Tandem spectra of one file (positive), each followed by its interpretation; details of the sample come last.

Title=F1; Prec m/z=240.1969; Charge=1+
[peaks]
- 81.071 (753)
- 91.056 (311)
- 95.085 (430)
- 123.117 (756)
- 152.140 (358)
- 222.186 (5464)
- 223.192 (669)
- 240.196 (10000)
C14H26NO2+; most likely C14H25NO2 as [M+H]+. No structure assigned. Observed at 4.2 min.
Annotated peaks: 81.071: C6H9+; 91.056: C7H7+; 95.085: C7H11+; 123.117: C9H15+; 222.186: C14H24NO+ (loss of H2O); 240.196: C14H26NO2+ precursor

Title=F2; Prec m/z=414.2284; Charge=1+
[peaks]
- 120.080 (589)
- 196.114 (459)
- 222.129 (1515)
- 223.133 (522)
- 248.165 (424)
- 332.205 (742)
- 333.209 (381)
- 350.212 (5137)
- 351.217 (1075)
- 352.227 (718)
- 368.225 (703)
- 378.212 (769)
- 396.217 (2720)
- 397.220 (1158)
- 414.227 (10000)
C24H32NO5+; most likely C24H31NO5 as [M+H]+. No structure assigned. Observed at 4.3 min.
Annotated peaks: 120.080: C8H10N+; 196.114: C14H14N+; 222.129: C16H16N+; 248.165: C15H22NO2+; 333.209: C20H29O4+ (loss of C4H3NO); 350.212: C23H28NO2+ (loss of CH2O2 + H2O); 368.225: C23H30NO3+ (loss of CH2O2); 396.217: C24H30NO4+ (loss of H2O); 414.227: C24H32NO5+ precursor
Ranked candidates for C24H31NO5 [M+H]+: CC1CCC=C2CC3OC(=O)C(CNC(Cc4ccccc4)C(=O)O)C3C(O)C21C (in silico): 0.07; CC12CCCC3(CO3)C1CC1C(C2)OC(=O)C1CNC(Cc1ccccc1)C(=O)O (in silico): 0.05; other: 0.88

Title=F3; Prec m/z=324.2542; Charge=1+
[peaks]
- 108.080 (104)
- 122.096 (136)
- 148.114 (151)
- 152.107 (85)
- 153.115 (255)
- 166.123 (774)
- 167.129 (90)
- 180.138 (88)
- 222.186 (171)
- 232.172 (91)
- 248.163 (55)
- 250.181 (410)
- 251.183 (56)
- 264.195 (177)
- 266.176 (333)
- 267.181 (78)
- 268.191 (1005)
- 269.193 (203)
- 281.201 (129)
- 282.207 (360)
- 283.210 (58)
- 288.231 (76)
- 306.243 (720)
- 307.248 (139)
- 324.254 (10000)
C19H34NO3+; most likely C19H33NO3 as [M+H]+. No structure assigned. Observed at 4.5 min.
Annotated peaks: 122.096: C8H12N+; 152.107: C9H14NO+; 166.123: C10H16NO+; 222.186: C14H24NO+; 250.181: C15H24NO2+ (loss of C4H10O); 266.176: C15H24NO3+ (loss of C4H10); 268.191: C15H26NO3+ (loss of C4H8); 281.201: C16H27NO3+•; 282.207: C16H28NO3+ (loss of C3H6); 306.243: C19H32NO2+ (loss of H2O); 324.254: C19H34NO3+ precursor

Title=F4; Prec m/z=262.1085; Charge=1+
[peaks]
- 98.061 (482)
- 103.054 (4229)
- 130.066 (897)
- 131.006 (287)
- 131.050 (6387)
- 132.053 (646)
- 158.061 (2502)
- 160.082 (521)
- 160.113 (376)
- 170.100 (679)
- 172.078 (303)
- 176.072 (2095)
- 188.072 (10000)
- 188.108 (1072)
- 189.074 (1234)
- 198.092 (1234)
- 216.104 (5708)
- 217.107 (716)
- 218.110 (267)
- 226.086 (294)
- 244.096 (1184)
C14H16NO4+; most likely C14H15NO4 as [M+H]+. No structure assigned. Observed at 4.6 min.
Annotated peaks: 98.061: C5H8NO+; 103.054: C8H7+; 130.066: C9H8N+; 131.050: C9H7O+; 158.061: C10H8NO+; 176.072: C10H10NO2+ (loss of C4H6O2); 188.072: C11H10NO2+ (loss of C3H6O2); 188.108: C12H14NO+ (loss of C2H2O3); 198.092: C13H12NO+ (loss of CH2O2 + H2O); 216.104: C13H14NO2+ (loss of CH2O2)

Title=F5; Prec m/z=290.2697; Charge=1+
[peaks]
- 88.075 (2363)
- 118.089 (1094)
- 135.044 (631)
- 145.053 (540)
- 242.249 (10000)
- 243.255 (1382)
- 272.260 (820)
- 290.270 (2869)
Ion formula probably C16H36NO3+. Observed at 5.8 min.
Annotated peaks: 88.075: C4H10NO+; 242.249: C15H32NO+ (loss of CH4O2); 272.260: C16H34NO2+ (loss of H2O); 290.270: C16H36NO3+ precursor
Ranked candidates for C16H36NO3 [M]+: dodecyl-hydroxy-bis(2-hydroxyethyl)azanium, CCCCCCCCCCCC[N+](O)(CCO)CCO: 0.43; other: 0.57

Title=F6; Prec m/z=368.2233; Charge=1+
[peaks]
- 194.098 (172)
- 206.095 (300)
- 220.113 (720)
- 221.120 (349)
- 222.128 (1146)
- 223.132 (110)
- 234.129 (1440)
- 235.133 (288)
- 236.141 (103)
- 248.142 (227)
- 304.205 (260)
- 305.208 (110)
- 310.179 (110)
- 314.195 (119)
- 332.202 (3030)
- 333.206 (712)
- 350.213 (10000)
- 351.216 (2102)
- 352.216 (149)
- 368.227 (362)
Ion formula probably C23H30NO3+. Observed at 6.2 min.
Annotated peaks: 220.113: C16H14N+; 222.128: C16H16N+; 234.129: C17H16N+; 332.202: C23H26NO+ (loss of 2 H2O); 350.213: C23H28NO2+ (loss of H2O); 368.227: C23H30NO3+ precursor

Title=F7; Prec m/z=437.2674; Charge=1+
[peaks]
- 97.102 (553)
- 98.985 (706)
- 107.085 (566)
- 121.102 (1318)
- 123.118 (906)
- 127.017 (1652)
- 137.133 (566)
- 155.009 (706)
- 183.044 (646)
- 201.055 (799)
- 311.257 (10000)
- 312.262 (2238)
C21H42O7P+; most likely C21H41O7P as [M+H]+. No structure assigned. Likely class: Glycerophospholipids. Observed at 7.2 min.
Annotated peaks: 97.102: C7H13+; 98.985: H4O4P+; 107.085: C8H11+; 121.102: C9H13+; 123.118: C9H15+; 127.017: C2H8O4P+; 137.133: C10H17+; 311.257: C19H35O3+
Ranked candidates for C21H41O7P [M+H]+: CCCCCCC=CCCCCCCCC(=O)OCC(O)COP(=O)(O)OCC (in silico): 0.19; other: 0.81

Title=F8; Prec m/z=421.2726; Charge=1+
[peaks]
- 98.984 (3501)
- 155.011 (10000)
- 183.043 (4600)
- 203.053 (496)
The ion is C21H42O6P+. This ion alone may not settle the call. Observed at 7.8 min.
Annotated peaks: 98.984: H4O4P+; 155.011: C3H8O5P+; 183.043: C5H12O5P+

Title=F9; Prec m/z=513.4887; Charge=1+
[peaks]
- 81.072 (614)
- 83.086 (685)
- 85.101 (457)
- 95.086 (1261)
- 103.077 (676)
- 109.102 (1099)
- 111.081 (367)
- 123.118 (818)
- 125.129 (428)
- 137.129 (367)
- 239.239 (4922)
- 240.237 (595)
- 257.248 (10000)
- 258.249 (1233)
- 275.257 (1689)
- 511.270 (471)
The ion is C32H65O4+. Observed at 8.9 min.
Annotated peaks: 83.086: C6H11+; 85.101: C6H13+; 95.086: C7H11+; 109.102: C8H13+; 123.118: C9H15+; 239.239: C16H31O+; 257.248: C16H33O2+

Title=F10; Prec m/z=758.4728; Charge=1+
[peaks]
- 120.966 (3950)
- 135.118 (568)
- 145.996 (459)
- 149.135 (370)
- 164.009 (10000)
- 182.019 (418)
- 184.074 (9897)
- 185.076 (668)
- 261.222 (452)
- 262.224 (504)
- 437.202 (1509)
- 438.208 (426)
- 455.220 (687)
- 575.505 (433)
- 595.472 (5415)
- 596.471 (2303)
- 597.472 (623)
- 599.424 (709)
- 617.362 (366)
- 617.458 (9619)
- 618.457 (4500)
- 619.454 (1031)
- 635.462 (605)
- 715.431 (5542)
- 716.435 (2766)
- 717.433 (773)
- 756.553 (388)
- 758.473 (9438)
The ion is C41H70NNaO8P+. Observed at 9.7 min.
Annotated peaks: 135.118: C10H15+; 164.009: C2H8NNaO4P+; 182.019: C2H10NNaO5P+; 261.222: C18H29O+; 618.457: C40H60NO4+; 635.462: C39H65NaO3P+; 715.431: C39H65NaO8P+ (loss of C2H5N); 758.473: C41H70NNaO8P+ precursor

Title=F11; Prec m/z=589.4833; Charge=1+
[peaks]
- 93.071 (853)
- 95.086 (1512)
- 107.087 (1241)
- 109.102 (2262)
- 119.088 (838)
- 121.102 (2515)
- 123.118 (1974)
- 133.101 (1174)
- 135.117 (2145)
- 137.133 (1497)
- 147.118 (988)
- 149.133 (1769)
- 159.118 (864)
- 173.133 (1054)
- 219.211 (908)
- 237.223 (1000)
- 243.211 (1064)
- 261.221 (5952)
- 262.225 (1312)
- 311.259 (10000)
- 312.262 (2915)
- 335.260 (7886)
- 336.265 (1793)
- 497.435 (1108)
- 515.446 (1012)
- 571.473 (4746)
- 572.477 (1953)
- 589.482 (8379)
The ion is C37H65O5+. Observed at 9.8 min.
Annotated peaks: 93.071: C7H9+; 95.086: C7H11+; 107.087: C8H11+; 109.102: C8H13+; 121.102: C9H13+; 123.118: C9H15+; 133.101: C10H13+; 135.117: C10H15+; 137.133: C10H17+; 147.118: C11H15+; 149.133: C11H17+; 159.118: C12H15+; 173.133: C13H17+; 219.211: C16H27+; 237.223: C16H29O+; 243.211: C18H27+; 261.221: C18H29O+; 311.259: C19H35O3+; 335.260: C21H35O3+; 497.435: C34H57O2+ (loss of C3H8O3); 515.446: C34H59O3+ (loss of C3H6O2); 571.473: C37H63O4+ (loss of H2O); 589.482: C37H65O5+ precursor

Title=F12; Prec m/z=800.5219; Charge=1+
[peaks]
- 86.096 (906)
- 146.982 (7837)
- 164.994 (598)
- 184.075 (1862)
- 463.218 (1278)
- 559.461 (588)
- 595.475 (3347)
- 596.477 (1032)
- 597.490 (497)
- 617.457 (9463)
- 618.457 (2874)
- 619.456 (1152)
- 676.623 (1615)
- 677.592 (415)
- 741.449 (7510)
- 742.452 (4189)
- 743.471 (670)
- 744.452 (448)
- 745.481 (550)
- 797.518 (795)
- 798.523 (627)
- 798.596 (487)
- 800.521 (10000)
C44H76NNaO8P+; most likely C44H76NO8P as [M+Na]+. No structure assigned. Observed at 10.0 min.
Annotated peaks: 86.096: C5H12N+; 146.982: C2H5NaO4P+; 741.449: C41H67NaO8P+ (loss of C3H9N); 800.521: C44H76NNaO8P+ precursor

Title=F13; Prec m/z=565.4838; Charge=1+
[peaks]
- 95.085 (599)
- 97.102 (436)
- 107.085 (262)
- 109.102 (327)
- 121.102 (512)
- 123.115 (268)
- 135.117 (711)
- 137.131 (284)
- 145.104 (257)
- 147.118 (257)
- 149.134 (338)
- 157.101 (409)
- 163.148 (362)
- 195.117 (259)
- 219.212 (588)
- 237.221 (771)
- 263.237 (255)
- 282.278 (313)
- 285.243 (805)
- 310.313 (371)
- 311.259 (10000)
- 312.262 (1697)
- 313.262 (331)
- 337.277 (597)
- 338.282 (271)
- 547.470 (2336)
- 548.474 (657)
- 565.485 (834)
C35H65O5+; most likely C35H64O5 as [M+H]+. No structure assigned. Likely class: Glycerolipids. Observed at 10.1 min.
Annotated peaks: 95.085: C7H11+; 97.102: C7H13+; 121.102: C9H13+; 135.117: C10H15+; 219.212: C16H27+; 285.243: C17H33O3+; 311.259: C19H35O3+; 337.277: C21H37O3+; 565.485: C35H65O5+ precursor

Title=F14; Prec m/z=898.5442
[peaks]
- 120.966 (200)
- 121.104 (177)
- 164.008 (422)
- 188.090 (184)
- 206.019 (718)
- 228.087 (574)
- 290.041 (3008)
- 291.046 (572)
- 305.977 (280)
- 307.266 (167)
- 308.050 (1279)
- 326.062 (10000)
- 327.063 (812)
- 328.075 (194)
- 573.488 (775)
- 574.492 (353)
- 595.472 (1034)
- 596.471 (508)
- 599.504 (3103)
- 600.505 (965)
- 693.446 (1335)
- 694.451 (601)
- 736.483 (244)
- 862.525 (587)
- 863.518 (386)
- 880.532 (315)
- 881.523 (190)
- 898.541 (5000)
No confident match or formula. Observed at 10.2 min.

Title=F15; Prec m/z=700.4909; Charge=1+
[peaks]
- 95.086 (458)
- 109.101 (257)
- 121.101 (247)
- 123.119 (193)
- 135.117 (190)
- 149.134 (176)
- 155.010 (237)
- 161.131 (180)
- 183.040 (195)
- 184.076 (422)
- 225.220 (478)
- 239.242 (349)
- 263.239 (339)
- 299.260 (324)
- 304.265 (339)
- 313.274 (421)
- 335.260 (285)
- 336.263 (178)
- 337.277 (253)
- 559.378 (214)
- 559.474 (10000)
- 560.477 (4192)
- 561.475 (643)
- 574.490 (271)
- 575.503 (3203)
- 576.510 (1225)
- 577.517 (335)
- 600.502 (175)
Fragments are those of a phosphatidylethanolamine. Mass fits PE 33:3, C38H70NO8P, as [M+H]+. Only the total of carbons and double bonds is known. Observed at 10.3 min.
Annotated peaks: 95.086: C7H11+; 313.274: C19H37O3+; 559.474: C36H63O4+; 575.503: C37H67O4+

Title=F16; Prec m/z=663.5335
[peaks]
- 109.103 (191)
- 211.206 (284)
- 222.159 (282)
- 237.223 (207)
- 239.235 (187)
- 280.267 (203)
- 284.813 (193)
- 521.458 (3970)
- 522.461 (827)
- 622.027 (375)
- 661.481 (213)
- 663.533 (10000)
Not annotated. Observed at 10.4 min.

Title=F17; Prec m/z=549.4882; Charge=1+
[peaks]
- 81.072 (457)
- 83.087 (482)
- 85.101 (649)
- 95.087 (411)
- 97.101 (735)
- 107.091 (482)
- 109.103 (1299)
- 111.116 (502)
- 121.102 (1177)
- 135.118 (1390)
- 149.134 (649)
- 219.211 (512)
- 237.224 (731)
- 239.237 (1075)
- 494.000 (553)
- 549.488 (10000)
C35H65O4+; most likely C35H66O5 as [M+H-H2O]+. No structure assigned. Observed at 10.5 min.
Annotated peaks: 83.087: C6H11+; 85.101: C6H13+; 97.101: C7H13+; 109.103: C8H13+; 121.102: C9H13+; 135.118: C10H15+; 149.134: C11H17+; 219.211: C16H27+; 237.224: C16H29O+; 239.237: C16H31O+; 549.488: C35H65O4+ precursor

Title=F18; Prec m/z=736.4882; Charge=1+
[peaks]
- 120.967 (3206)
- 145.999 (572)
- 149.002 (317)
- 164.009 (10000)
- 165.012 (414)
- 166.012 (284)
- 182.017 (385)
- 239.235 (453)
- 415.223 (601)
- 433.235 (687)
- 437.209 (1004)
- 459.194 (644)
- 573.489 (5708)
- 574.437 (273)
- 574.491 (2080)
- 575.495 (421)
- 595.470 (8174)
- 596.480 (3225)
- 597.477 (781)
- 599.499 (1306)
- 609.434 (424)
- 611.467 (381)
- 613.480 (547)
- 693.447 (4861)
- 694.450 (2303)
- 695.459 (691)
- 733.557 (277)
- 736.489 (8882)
C39H72NNaO8P+; most likely C39H72NO8P as [M+Na]+. No structure assigned. Observed at 11.1 min.
Annotated peaks: 145.999: C2H6NNaO3P+; 164.009: C2H8NNaO4P+; 415.223: C19H37NaO6P+; 437.209: C21H35NaO6P+; 595.470: C37H64NaO4+; 693.447: C37H67NaO8P+ (loss of C2H5N); 736.489: C39H72NNaO8P+ precursor

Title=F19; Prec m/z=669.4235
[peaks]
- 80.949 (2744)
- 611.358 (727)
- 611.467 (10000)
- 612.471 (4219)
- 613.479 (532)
No annotation. Observed at 11.2 min.

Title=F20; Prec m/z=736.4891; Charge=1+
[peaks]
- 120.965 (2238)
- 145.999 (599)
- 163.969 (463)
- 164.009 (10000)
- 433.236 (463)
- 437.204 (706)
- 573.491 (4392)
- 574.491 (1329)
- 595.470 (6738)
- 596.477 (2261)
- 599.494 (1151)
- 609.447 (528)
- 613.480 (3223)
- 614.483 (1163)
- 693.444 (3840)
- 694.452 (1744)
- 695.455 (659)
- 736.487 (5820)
C39H72NNaO8P+; most likely C39H72NO8P as [M+Na]+. No structure assigned. Likely class: Glycerophospholipids. Observed at 11.7 min.
Annotated peaks: 145.999: C2H6NNaO3P+; 164.009: C2H8NNaO4P+; 595.470: C37H64NaO4+; 596.477: C33H68NNaO4P+; 736.487: C39H72NNaO8P+ precursor

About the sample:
Source given for the study: food metagenome
Instrument: maXis
This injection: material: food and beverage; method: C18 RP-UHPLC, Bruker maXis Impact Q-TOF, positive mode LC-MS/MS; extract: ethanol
Title: Global Foodomics dataset 3500
Accession: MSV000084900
